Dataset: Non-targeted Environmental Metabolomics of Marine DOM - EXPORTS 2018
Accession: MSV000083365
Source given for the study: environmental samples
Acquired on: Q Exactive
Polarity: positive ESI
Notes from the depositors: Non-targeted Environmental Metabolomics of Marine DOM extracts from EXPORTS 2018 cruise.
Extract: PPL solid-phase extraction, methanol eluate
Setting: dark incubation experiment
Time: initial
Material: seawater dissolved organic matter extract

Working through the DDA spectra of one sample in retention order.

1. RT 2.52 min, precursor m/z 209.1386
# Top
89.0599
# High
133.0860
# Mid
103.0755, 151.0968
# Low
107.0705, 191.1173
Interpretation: Ion formula C9H21O5+; adduct and structure open.
Fragment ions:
m/z 89.0599 C4H9O2+
m/z 103.0755 C5H11O2+
m/z 107.0705 C4H11O3+
m/z 133.0860 C6H13O3+ (C3H8O2 lost)
m/z 151.0968 C6H15O4+ (C3H6O lost)

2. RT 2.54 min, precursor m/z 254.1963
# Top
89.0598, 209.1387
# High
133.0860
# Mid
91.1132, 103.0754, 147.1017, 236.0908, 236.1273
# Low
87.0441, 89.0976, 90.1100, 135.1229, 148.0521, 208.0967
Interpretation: C11H28NO5+; most likely C11H24O5 as [M+NH4]+. No structure assigned.
Fragment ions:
m/z 87.0441 C4H7O2+
m/z 89.0598 C4H9O2+
m/z 103.0754 C5H11O2+
m/z 133.0860 C6H13O3+
m/z 209.1387 C9H21O5+ (C2H7N lost)

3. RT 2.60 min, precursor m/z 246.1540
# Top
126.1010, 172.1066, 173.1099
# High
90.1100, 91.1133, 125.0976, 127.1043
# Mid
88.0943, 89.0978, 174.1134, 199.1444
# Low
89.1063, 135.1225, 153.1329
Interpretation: Unknown.

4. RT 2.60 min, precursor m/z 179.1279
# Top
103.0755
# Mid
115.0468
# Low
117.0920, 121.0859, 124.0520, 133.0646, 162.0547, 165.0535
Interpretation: C8H19O4+; most likely C8H18O4 as [M+H]+. No structure assigned.
Ranked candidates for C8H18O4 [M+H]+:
2-(2-(2-ethoxyethoxy)ethoxy)ethanol, COCCOCCOCCOC, p=0.13
3-[3-(2-hydroxyethoxy)propoxy]propan-1-ol, OCCCOCCCOCCO, p=0.04
other, p=0.83
Fragment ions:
m/z 103.0755 C5H11O2+ (C3H8O2 lost)
m/z 117.0920 C6H13O2+ (C2H6O2 lost)
m/z 121.0859 C5H13O3+ (C3H6O lost)

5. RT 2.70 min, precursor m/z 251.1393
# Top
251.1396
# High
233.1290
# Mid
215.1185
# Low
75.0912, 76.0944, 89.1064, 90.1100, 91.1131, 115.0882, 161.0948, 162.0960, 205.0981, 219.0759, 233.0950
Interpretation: Ion formula C13H19N2O3+; adduct and structure open.
Fragment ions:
m/z 75.0912 C3H11N2+
m/z 89.1064 C4H13N2+
m/z 205.0981 C11H13N2O2+ (C2H6O lost)
m/z 215.1185 C13H15N2O+ (2 H2O lost)
m/z 233.1290 C13H17N2O2+ (H2O lost)
m/z 251.1396 precursor
